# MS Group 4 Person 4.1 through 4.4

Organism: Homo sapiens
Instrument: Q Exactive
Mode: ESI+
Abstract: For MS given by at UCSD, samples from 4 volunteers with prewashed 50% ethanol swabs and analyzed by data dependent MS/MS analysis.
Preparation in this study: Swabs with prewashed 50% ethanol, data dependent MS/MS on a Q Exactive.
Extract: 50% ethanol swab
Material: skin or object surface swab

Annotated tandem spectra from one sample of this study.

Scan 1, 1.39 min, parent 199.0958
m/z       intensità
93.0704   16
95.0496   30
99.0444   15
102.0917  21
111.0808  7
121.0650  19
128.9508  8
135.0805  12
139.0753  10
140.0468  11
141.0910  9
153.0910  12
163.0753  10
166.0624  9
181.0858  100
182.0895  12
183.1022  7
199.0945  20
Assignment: Ion formula C10H15O4+; adduct and structure open.
Peak formulas, by exact mass: 93.0704 = C7H9+; 95.0496 = C6H7O+; 99.0444 = C5H7O2+; 111.0808 = C7H11O+ loss of C3H4O3; 121.0650 = C8H9O+ loss of C2H6O3; 135.0805 = C9H11O+ loss of CH2O2 + H2O; 139.0753 = C8H11O2+ loss of C2H4O2; 140.0468 = C7H8O3+•; 141.0910 = C8H13O2+ loss of C2H2O2; 153.0910 = C9H13O2+ loss of CH2O2; 163.0753 = C10H11O2+ loss of 2 H2O; 181.0858 = C10H13O3+ loss of H2O; 199.0945 = C10H15O4+ (precursor)

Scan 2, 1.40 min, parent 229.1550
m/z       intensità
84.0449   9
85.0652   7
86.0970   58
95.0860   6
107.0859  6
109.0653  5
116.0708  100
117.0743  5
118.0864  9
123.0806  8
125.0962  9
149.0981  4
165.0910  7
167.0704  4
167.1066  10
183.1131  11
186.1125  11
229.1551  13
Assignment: Likely formula C11H20N2O3 ([M+H]+, ion C11H21N2O3+). Likely class: Carboxylic acids and derivatives.
Peak formulas, by exact mass: 84.0449 = C4H6NO+; 85.0652 = C5H9O+; 86.0970 = C5H12N+; 95.0860 = C7H11+; 107.0859 = C8H11+; 109.0653 = C7H9O+; 116.0708 = C5H10NO2+; 118.0864 = C5H12NO2+; 123.0806 = C8H11O+; 125.0962 = C8H13O+; 165.0910 = C10H13O2+ loss of CH8N2O; 167.1066 = C10H15O2+ loss of CH6N2O; 183.1131 = C9H15N2O2+ loss of C2H6O; 186.1125 = C9H16NO3+ loss of C2H5N; 229.1551 = C11H21N2O3+ (precursor)
Chance of each structure for C11H20N2O3 [M+H]+: Leucylproline, CC(C)CC(N)C(=O)N1CCCC1C(=O)O 0.08; H-Ile-Pro-OH, CCC(C)C(N)C(=O)N1CCCC1C(=O)O 0.05; not listed 0.87

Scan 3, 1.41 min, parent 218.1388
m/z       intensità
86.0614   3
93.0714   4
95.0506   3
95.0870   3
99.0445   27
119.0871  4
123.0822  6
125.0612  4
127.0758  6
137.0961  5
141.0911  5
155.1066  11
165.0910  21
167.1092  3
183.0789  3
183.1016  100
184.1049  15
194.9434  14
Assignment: Likely formula C10H16O4 ([M+NH4]+, ion C10H20NO4+).
Peak formulas, by exact mass: 99.0445 = C5H7O2+; 127.0758 = C7H11O2+ loss of C3H9NO2; 137.0961 = C9H13O+ loss of CH7NO3; 141.0911 = C8H13O2+ loss of C2H7NO2; 155.1066 = C9H15O2+ loss of CH5NO2; 165.0910 = C10H13O2+ loss of 2 H2O + NH3; 183.1016 = C10H15O3+ loss of H2O + NH3
Chance of each structure for C10H16O4 [M+NH4]+: 6,9-dioxo-decanoic acid, CC(=O)CCC(=O)CCCCC(=O)O 0.18; not listed 0.82

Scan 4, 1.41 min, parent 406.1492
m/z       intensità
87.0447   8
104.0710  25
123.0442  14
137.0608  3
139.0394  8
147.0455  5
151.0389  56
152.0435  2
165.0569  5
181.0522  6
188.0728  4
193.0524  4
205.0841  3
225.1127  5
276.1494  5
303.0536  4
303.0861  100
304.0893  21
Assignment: Likely formula C20H23NO8 ([M+H]+, ion C20H24NO8+). Likely class: Flavonoids.
Peak formulas, by exact mass: 87.0447 = C4H7O2+; 104.0710 = C4H10NO2+; 123.0442 = C7H7O2+; 139.0394 = C7H7O3+; 151.0389 = C8H7O3+; 225.1127 = C12H17O4+; 303.0861 = C16H15O6+
Chance of each structure for C20H23NO8 [M+H]+: O=C(O)CCCNCc1c(O)cc(O)c2c1OC(c1ccc(O)c(O)c1)C(O)C2 (in silico) 0.20; not listed 0.80

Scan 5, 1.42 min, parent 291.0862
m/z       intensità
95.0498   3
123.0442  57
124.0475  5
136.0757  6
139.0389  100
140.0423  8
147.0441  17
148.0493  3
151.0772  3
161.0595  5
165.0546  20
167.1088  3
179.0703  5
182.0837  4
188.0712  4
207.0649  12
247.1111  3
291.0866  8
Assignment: C15H14O6, seen as [M+H]+. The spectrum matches epicatechin, Oc1cc(O)c2c(c1)OC(c1ccc(O)c(O)c1)C(O)C2 (MSI level 2). The spectrum does not separate it from 3`,4,4`,5,7-Pentahydroxyflavan (Oc1cc(O)c2c(c1)OC(c1ccc(O)c(O)c1)CC2O). (Phenylpropanoids and polyketides / Flavonoids).
Peak formulas, by exact mass: 95.0498 = C6H7O+; 123.0442 = C7H7O2+; 139.0389 = C7H7O3+; 147.0441 = C9H7O2+; 161.0595 = C10H9O2+; 165.0546 = C9H9O3+; 179.0703 = C10H11O3+; 207.0649 = C11H11O4+ loss of C4H4O2; 291.0866 = C15H15O6+ (precursor)

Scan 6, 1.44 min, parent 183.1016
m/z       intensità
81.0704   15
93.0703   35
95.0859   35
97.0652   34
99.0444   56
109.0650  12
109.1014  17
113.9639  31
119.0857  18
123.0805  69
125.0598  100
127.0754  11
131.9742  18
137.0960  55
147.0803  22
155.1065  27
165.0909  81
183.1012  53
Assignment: Ion formula C10H15O3+; adduct and structure open.
Peak formulas, by exact mass: 81.0704 = C6H9+; 93.0703 = C7H9+ loss of C3H6O3; 95.0859 = C7H11+ loss of C3H4O3; 97.0652 = C6H9O+ loss of C4H6O2; 99.0444 = C5H7O2+ loss of C5H8O; 109.0650 = C7H9O+ loss of C3H6O2; 109.1014 = C8H13+ loss of C2H2O3; 119.0857 = C9H11+ loss of CH2O2 + H2O; 123.0805 = C8H11O+ loss of C2H4O2; 125.0598 = C7H9O2+ loss of C3H6O; 127.0754 = C7H11O2+ loss of C3H4O; 137.0960 = C9H13O+ loss of CH2O2; 147.0803 = C10H11O+ loss of 2 H2O; 155.1065 = C9H15O2+ loss of CO; 165.0909 = C10H13O2+ loss of H2O; 183.1012 = C10H15O3+ (precursor)

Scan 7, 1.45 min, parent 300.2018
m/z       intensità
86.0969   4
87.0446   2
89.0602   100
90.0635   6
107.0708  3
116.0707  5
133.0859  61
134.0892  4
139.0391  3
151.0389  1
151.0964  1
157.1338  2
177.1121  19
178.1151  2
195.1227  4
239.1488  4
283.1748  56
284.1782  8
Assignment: Best structure, with high confidence: Hexaethylene glycol, OCCOCCOCCOCCOCCOCCO (C12H26O7, [M+NH4]+). Likely class: Organooxygen compounds.
Peak formulas, by exact mass: 89.0602 = C4H9O2+; 133.0859 = C6H13O3+; 283.1748 = C12H27O7+ loss of NH3
Chance of each structure for C12H26O7 [M+NH4]+: Hexaethylene glycol, OCCOCCOCCOCCOCCOCCO 0.93; not listed 0.07

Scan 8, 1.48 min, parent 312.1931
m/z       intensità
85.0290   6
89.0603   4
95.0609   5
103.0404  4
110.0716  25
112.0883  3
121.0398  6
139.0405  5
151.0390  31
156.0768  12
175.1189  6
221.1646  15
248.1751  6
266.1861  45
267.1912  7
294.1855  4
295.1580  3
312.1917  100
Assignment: Likely formula C15H25N3O4 ([M+H]+, ion C15H26N3O4+). Likely class: Carboxylic acids and derivatives.
Peak formulas, by exact mass: 85.0290 = C4H5O2+; 95.0609 = C5H7N2+; 110.0716 = C5H8N3+; 121.0398 = C6H5N2O+; 151.0390 = C8H7O3+; 156.0768 = C6H10N3O2+; 221.1646 = C13H21N2O+ loss of C2H5NO3; 248.1751 = C14H22N3O+ loss of CH2O2 + H2O; 266.1861 = C14H24N3O2+ loss of CH2O2; 312.1917 = C15H26N3O4+ (precursor)
Chance of each structure for C15H25N3O4 [M+H]+: CCCCCC1OC(O)CC1n1cnc(CC(N)C(=O)O)c1 0.09; O=C(CCCCCCCCO)NC(Cc1cnc[nH]1)C(=O)O (in silico) 0.06; not listed 0.85

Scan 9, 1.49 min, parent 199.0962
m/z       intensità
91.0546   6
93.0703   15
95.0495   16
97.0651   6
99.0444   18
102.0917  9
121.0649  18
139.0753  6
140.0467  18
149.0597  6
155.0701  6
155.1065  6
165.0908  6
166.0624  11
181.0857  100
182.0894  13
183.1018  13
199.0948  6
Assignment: Ion formula C10H15O4+; adduct and structure open.
Peak formulas, by exact mass: 91.0546 = C7H7+; 93.0703 = C7H9+; 95.0495 = C6H7O+; 97.0651 = C6H9O+; 99.0444 = C5H7O2+; 121.0649 = C8H9O+ loss of C2H6O3; 139.0753 = C8H11O2+ loss of C2H4O2; 140.0467 = C7H8O3+•; 149.0597 = C9H9O2+ loss of CH6O2; 155.0701 = C8H11O3+ loss of C2H4O; 155.1065 = C9H15O2+ loss of CO2; 166.0624 = C9H10O3+•; 181.0857 = C10H13O3+ loss of H2O; 199.0948 = C10H15O4+ (precursor)

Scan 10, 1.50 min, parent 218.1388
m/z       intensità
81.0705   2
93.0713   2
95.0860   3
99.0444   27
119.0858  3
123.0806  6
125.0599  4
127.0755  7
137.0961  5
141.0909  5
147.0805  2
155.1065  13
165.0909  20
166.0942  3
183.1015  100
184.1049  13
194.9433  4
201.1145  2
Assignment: Likely formula C10H16O4 ([M+NH4]+, ion C10H20NO4+).
Peak formulas, by exact mass: 99.0444 = C5H7O2+; 123.0806 = C8H11O+ loss of C2H9NO3; 127.0755 = C7H11O2+ loss of C3H9NO2; 137.0961 = C9H13O+ loss of CH7NO3; 141.0909 = C8H13O2+ loss of C2H7NO2; 155.1065 = C9H15O2+ loss of CH5NO2; 165.0909 = C10H13O2+ loss of 2 H2O + NH3; 183.1015 = C10H15O3+ loss of H2O + NH3
Chance of each structure for C10H16O4 [M+NH4]+: 6,9-dioxo-decanoic acid, CC(=O)CCC(=O)CCCCC(=O)O 0.18; not listed 0.82

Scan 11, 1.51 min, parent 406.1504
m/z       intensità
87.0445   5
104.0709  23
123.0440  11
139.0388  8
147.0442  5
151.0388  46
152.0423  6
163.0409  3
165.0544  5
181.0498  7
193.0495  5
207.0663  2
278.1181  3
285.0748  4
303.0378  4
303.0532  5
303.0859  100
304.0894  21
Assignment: Likely formula C20H23NO8 ([M+H]+, ion C20H24NO8+). Likely class: Flavonoids.
Peak formulas, by exact mass: 87.0445 = C4H7O2+; 104.0709 = C4H10NO2+; 123.0440 = C7H7O2+; 139.0388 = C7H7O3+; 147.0442 = C9H7O2+; 151.0388 = C8H7O3+; 165.0544 = C9H9O3+; 181.0498 = C9H9O4+; 193.0495 = C10H9O4+; 285.0748 = C16H13O5+; 303.0859 = C16H15O6+
Chance of each structure for C20H23NO8 [M+H]+: O=C(O)CCCNCc1c(O)cc(O)c2c1OC(c1ccc(O)c(O)c1)C(O)C2 (in silico) 0.20; not listed 0.80

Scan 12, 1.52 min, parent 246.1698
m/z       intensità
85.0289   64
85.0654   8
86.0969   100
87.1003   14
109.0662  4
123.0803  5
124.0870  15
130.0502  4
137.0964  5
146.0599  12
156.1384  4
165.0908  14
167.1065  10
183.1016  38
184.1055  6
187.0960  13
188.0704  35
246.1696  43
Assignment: Tentative composition C12H24NO4+.
Peak formulas, by exact mass: 85.0289 = C4H5O2+; 85.0654 = C5H9O+; 86.0969 = C5H12N+; 123.0803 = C8H11O+; 130.0502 = C5H8NO3+; 137.0964 = C9H13O+; 156.1384 = C9H18NO+ loss of C3H6O3; 165.0908 = C10H13O2+ loss of C2H11NO2; 167.1065 = C10H15O2+ loss of C2H9NO2; 183.1016 = C10H15O3+ loss of C2H9NO; 187.0960 = C9H15O4+ loss of C3H9N; 246.1696 = C12H24NO4+ (precursor)

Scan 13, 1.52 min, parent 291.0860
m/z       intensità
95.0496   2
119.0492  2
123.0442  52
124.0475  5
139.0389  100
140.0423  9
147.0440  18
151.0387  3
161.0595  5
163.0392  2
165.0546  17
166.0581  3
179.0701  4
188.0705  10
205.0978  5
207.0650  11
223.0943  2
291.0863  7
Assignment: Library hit: epicatechin; C15H14O6; [M+H]+; Oc1cc(O)c2c(c1)OC(c1ccc(O)c(O)c1)C(O)C2. Could also be 3`,4,4`,5,7-Pentahydroxyflavan (Oc1cc(O)c2c(c1)OC(c1ccc(O)c(O)c1)CC2O). Belongs to Phenylpropanoids and polyketides > Flavonoids.
Peak formulas, by exact mass: 95.0496 = C6H7O+; 119.0492 = C8H7O+; 123.0442 = C7H7O2+; 139.0389 = C7H7O3+; 147.0440 = C9H7O2+; 151.0387 = C8H7O3+; 161.0595 = C10H9O2+; 163.0392 = C9H7O3+; 165.0546 = C9H9O3+; 179.0701 = C10H11O3+; 207.0650 = C11H11O4+ loss of C4H4O2; 291.0863 = C15H15O6+ (precursor)

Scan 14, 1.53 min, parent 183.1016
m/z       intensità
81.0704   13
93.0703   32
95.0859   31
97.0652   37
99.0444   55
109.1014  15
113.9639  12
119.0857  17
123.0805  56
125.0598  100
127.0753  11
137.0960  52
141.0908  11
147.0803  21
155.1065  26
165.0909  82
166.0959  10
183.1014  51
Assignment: Ion formula C10H15O3+; adduct and structure open.
Peak formulas, by exact mass: 81.0704 = C6H9+; 93.0703 = C7H9+ loss of C3H6O3; 95.0859 = C7H11+ loss of C3H4O3; 97.0652 = C6H9O+ loss of C4H6O2; 99.0444 = C5H7O2+ loss of C5H8O; 109.1014 = C8H13+ loss of C2H2O3; 119.0857 = C9H11+ loss of CH2O2 + H2O; 123.0805 = C8H11O+ loss of C2H4O2; 125.0598 = C7H9O2+ loss of C3H6O; 127.0753 = C7H11O2+ loss of C3H4O; 137.0960 = C9H13O+ loss of CH2O2; 141.0908 = C8H13O2+ loss of C2H2O; 147.0803 = C10H11O+ loss of 2 H2O; 155.1065 = C9H15O2+ loss of CO; 165.0909 = C10H13O2+ loss of H2O; 183.1014 = C10H15O3+ (precursor)

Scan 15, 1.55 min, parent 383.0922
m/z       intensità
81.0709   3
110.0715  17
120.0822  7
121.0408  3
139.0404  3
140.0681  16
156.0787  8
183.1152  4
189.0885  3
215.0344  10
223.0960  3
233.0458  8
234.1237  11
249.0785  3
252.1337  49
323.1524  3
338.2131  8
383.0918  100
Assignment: Unknown.

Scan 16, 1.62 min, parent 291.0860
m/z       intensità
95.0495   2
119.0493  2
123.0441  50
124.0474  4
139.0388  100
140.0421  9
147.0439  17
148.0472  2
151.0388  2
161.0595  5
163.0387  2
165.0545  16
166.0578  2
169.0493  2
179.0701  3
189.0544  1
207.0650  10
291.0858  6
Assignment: Putatively epicatechin (C15H14O6, [M+H]+): c1c(C2Oc3cc(O)cc(O)c3CC2O)ccc(O)c1O Could also be 3`,4,4`,5,7-Pentahydroxyflavan (Oc1cc(O)c2c(c1)OC(c1ccc(O)c(O)c1)CC2O). (Flavonoids).
Peak formulas, by exact mass: 95.0495 = C6H7O+; 119.0493 = C8H7O+; 123.0441 = C7H7O2+; 139.0388 = C7H7O3+; 147.0439 = C9H7O2+; 151.0388 = C8H7O3+; 161.0595 = C10H9O2+; 163.0387 = C9H7O3+; 165.0545 = C9H9O3+; 169.0493 = C8H9O4+; 179.0701 = C10H11O3+; 189.0544 = C11H9O3+; 207.0650 = C11H11O4+ loss of C4H4O2; 291.0858 = C15H15O6+ (precursor)

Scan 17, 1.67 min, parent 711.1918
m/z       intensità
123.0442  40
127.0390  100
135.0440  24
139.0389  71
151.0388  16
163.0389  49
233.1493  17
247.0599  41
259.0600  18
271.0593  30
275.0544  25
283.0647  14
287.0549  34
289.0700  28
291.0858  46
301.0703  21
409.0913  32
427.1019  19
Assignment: Likely formula C35H34O16 ([M+H]+, ion C35H35O16+). Likely class: Flavonoids.
Peak formulas, by exact mass: 123.0442 = C7H7O2+; 127.0390 = C6H7O3+; 135.0440 = C8H7O2+; 139.0389 = C7H7O3+; 151.0388 = C8H7O3+; 163.0389 = C9H7O3+; 247.0599 = C13H11O5+; 259.0600 = C14H11O5+; 271.0593 = C15H11O5+; 275.0544 = C14H11O6+; 287.0549 = C15H11O6+; 289.0700 = C15H13O6+; 291.0858 = C15H15O6+; 301.0703 = C16H13O6+; 409.0913 = C22H17O8+; 427.1019 = C22H19O9+
Chance of each structure for C35H34O16 [M+H]+: Oc1cc(O)c2c(c1)OC(c1ccc(O)c(O)c1)C(OC1OCC(O)C(O)C1O)C2c1c(O)cc(O)c2c1OC(c1ccc(O)c(O)c1)C(O)C2 (in silico) 0.16; Oc1cc(O)c2c(c1)OC(c1ccc(O)c(O)c1)C(O)C2c1c(OC2OCC(O)C(O)C2O)cc(O)c2c1OC(c1ccc(O)c(O)c1)C(O)C2 0.06; not listed 0.78

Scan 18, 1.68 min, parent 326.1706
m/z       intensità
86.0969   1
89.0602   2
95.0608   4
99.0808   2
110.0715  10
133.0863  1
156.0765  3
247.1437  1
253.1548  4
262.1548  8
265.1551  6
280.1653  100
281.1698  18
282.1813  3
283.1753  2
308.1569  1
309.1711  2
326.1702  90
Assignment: Likely formula C15H23N3O5 ([M+H]+, ion C15H24N3O5+). Likely class: Carboxylic acids and derivatives.
Peak formulas, by exact mass: 110.0715 = C5H8N3+; 253.1548 = C13H21N2O3+ loss of C2H3NO2; 262.1548 = C14H20N3O2+ loss of CH2O2 + H2O; 265.1551 = C14H21N2O3+ loss of CH3NO2; 280.1653 = C14H22N3O3+ loss of CH2O2; 326.1702 = C15H24N3O5+ (precursor)
Chance of each structure for C15H23N3O5 [M+H]+: O=C(O)CCCCCCCC(=O)NC(Cc1cnc[nH]1)C(=O)O (in silico) 0.20; not listed 0.80

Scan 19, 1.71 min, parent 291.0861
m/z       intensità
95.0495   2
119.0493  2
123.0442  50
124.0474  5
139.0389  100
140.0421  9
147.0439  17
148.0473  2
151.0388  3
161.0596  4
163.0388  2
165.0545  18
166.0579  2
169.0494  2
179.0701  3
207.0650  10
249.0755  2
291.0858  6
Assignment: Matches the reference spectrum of epicatechin. Formula C15H14O6, ion [M+H]+, structure Oc1cc(O)c2c(c1)OC(c1ccc(O)c(O)c1)C(O)C2. Alternative with the same formula: 3`,4,4`,5,7-Pentahydroxyflavan (Oc1cc(O)c2c(c1)OC(c1ccc(O)c(O)c1)CC2O). Compound class: Phenylpropanoids and polyketides > Flavonoids. Co-elutes with 17, which gives this ion as a fragment: possibly formed in the source.
Peak formulas, by exact mass: 95.0495 = C6H7O+; 119.0493 = C8H7O+; 123.0442 = C7H7O2+; 139.0389 = C7H7O3+; 147.0439 = C9H7O2+; 151.0388 = C8H7O3+; 161.0596 = C10H9O2+; 163.0388 = C9H7O3+; 165.0545 = C9H9O3+; 169.0494 = C8H9O4+; 179.0701 = C10H11O3+; 207.0650 = C11H11O4+ loss of C4H4O2; 249.0755 = C13H13O5+ loss of C2H2O; 291.0858 = C15H15O6+ (precursor)

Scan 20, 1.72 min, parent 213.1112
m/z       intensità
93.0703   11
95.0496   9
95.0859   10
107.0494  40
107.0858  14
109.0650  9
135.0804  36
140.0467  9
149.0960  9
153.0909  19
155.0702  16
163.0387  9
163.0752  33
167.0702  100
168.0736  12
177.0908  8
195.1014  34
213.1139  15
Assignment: Likely formula C11H16O4 ([M+H]+, ion C11H17O4+).
Peak formulas, by exact mass: 93.0703 = C7H9+; 95.0496 = C6H7O+; 95.0859 = C7H11+; 107.0494 = C7H7O+; 107.0858 = C8H11+; 109.0650 = C7H9O+; 135.0804 = C9H11O+ loss of C2H6O3; 149.0960 = C10H13O+ loss of CH2O2 + H2O; 153.0909 = C9H13O2+ loss of C2H4O2; 155.0702 = C8H11O3+ loss of C3H6O; 163.0752 = C10H11O2+ loss of CH6O2; 167.0702 = C9H11O3+ loss of C2H6O; 177.0908 = C11H13O2+ loss of 2 H2O; 195.1014 = C11H15O3+ loss of H2O; 213.1139 = C11H17O4+ (precursor)

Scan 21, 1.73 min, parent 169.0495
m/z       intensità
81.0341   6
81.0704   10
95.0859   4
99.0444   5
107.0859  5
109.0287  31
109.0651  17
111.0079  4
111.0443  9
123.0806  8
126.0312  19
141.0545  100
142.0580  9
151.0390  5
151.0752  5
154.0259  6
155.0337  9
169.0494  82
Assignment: Ion formula C8H9O4+; adduct and structure open.
Peak formulas, by exact mass: 81.0341 = C5H5O+ loss of C3H4O3; 81.0704 = C6H9+ loss of C2O4; 99.0444 = C5H7O2+ loss of C3H2O2; 109.0287 = C6H5O2+ loss of C2H4O2; 111.0079 = C5H3O3+ loss of C3H6O; 111.0443 = C6H7O2+ loss of C2H2O2; 126.0312 = C6H6O3+•; 141.0545 = C7H9O3+ loss of CO; 151.0390 = C8H7O3+ loss of H2O; 155.0337 = C7H7O4+ loss of CH2; 169.0494 = C8H9O4+ (precursor)

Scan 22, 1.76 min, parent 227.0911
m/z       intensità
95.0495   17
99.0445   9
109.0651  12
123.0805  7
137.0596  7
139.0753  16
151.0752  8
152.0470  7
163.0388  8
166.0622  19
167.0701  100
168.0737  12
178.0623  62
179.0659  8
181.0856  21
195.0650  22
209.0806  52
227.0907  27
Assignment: Ion formula C11H15O5+; adduct and structure open.
Peak formulas, by exact mass: 95.0495 = C6H7O+; 99.0445 = C5H7O2+; 109.0651 = C7H9O+; 123.0805 = C8H11O+; 137.0596 = C8H9O2+ loss of C3H6O3; 139.0753 = C8H11O2+ loss of C3H4O3; 151.0752 = C9H11O2+ loss of C2H4O3; 163.0388 = C9H7O3+ loss of C2H8O2; 166.0622 = C9H10O3+•; 167.0701 = C9H11O3+ loss of C2H4O2; 178.0623 = C10H10O3+•; 181.0856 = C10H13O3+ loss of CH2O2; 195.0650 = C10H11O4+ loss of CH4O; 209.0806 = C11H13O4+ loss of H2O; 227.0907 = C11H15O5+ (precursor)

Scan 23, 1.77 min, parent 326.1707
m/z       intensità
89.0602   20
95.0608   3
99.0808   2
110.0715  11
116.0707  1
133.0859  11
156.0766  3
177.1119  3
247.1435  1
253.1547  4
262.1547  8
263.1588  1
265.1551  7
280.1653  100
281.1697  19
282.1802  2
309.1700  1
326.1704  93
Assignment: Likely formula C15H23N3O5 ([M+H]+, ion C15H24N3O5+). Likely class: Carboxylic acids and derivatives.
Peak formulas, by exact mass: 89.0602 = C4H9O2+; 110.0715 = C5H8N3+; 133.0859 = C6H13O3+; 253.1547 = C13H21N2O3+ loss of C2H3NO2; 262.1547 = C14H20N3O2+ loss of CH2O2 + H2O; 265.1551 = C14H21N2O3+ loss of CH3NO2; 280.1653 = C14H22N3O3+ loss of CH2O2; 326.1704 = C15H24N3O5+ (precursor)
Chance of each structure for C15H23N3O5 [M+H]+: O=C(O)CCCCCCCC(=O)NC(Cc1cnc[nH]1)C(=O)O (in silico) 0.20; not listed 0.80

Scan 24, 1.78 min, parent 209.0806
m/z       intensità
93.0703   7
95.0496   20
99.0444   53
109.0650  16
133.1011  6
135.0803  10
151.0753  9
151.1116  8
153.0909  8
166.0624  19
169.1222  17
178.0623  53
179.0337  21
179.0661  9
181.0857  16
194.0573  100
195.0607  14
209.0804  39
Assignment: Ion formula C11H13O4+; adduct and structure open.
Peak formulas, by exact mass: 93.0703 = C7H9+; 95.0496 = C6H7O+; 99.0444 = C5H7O2+; 109.0650 = C7H9O+; 135.0803 = C9H11O+ loss of C2H2O3; 151.0753 = C9H11O2+ loss of C2H2O2; 153.0909 = C9H13O2+ loss of C2O2; 166.0624 = C9H10O3+•; 178.0623 = C10H10O3+•; 179.0337 = C9H7O4+ loss of C2H6; 181.0857 = C10H13O3+ loss of CO; 194.0573 = C10H10O4+•; 209.0804 = C11H13O4+ (precursor)

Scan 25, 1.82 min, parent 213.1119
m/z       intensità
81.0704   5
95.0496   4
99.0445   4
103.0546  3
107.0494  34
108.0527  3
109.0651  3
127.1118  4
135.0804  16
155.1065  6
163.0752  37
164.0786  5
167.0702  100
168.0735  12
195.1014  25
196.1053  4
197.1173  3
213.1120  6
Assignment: Ion formula C11H17O4+; adduct and structure open. Likely class: Phenols.
Peak formulas, by exact mass: 81.0704 = C6H9+; 107.0494 = C7H7O+; 127.1118 = C8H15O+ loss of C3H2O3; 135.0804 = C9H11O+ loss of C2H6O3; 155.1065 = C9H15O2+ loss of C2H2O2; 163.0752 = C10H11O2+ loss of CH6O2; 167.0702 = C9H11O3+ loss of C2H6O; 195.1014 = C11H15O3+ loss of H2O; 213.1120 = C11H17O4+ (precursor)

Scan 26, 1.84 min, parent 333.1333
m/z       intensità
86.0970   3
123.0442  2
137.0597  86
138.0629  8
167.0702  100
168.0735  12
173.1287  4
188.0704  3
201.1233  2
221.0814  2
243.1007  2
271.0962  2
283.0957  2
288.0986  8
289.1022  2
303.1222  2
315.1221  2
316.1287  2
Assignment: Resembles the [M+H]+ spectrum of Epiafzelechin Trimethyl Ether (COc1ccc(C2Oc3cc(OC)cc(OC)c3CC2O)cc1, m/z 317.1384); the precursor differs by +O. Ion C18H21O6+, neutral C18H20O6. The link is tentative.
Peak formulas, by exact mass: 123.0442 = C7H7O2+; 137.0597 = C8H9O2+; 167.0702 = C9H11O3+

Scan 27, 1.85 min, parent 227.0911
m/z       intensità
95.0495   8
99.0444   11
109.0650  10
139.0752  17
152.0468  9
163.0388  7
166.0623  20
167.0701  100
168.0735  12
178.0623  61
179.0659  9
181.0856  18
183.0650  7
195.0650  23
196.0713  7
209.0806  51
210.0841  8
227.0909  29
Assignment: Ion formula C11H15O5+; adduct and structure open.
Peak formulas, by exact mass: 95.0495 = C6H7O+; 99.0444 = C5H7O2+; 109.0650 = C7H9O+; 139.0752 = C8H11O2+ loss of C3H4O3; 163.0388 = C9H7O3+ loss of C2H8O2; 166.0623 = C9H10O3+•; 167.0701 = C9H11O3+ loss of C2H4O2; 178.0623 = C10H10O3+•; 181.0856 = C10H13O3+ loss of CH2O2; 183.0650 = C9H11O4+ loss of C2H4O; 195.0650 = C10H11O4+ loss of CH4O; 209.0806 = C11H13O4+ loss of H2O; 227.0909 = C11H15O5+ (precursor)

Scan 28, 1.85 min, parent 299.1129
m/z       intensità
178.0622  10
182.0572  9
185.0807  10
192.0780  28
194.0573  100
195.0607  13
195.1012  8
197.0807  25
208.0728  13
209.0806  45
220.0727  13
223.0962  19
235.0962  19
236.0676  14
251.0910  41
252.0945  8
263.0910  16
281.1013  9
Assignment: Ion formula C14H19O7+; adduct and structure open.
Peak formulas, by exact mass: 185.0807 = C9H13O4+; 192.0780 = C11H12O3+•; 194.0573 = C10H10O4+•; 195.1012 = C11H15O3+; 197.0807 = C10H13O4+; 208.0728 = C11H12O4+•; 209.0806 = C11H13O4+ loss of C3H6O3; 220.0727 = C12H12O4+•; 223.0962 = C12H15O4+ loss of C2H4O3; 235.0962 = C13H15O4+ loss of CH2O2 + H2O; 236.0676 = C12H12O5+•; 251.0910 = C13H15O5+ loss of CH4O2; 263.0910 = C14H15O5+ loss of 2 H2O; 281.1013 = C14H17O6+ loss of H2O

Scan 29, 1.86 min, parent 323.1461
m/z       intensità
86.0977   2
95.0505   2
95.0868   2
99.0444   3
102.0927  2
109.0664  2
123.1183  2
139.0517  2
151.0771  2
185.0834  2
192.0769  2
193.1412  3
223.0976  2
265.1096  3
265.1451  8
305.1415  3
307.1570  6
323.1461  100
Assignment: No confident match or formula.
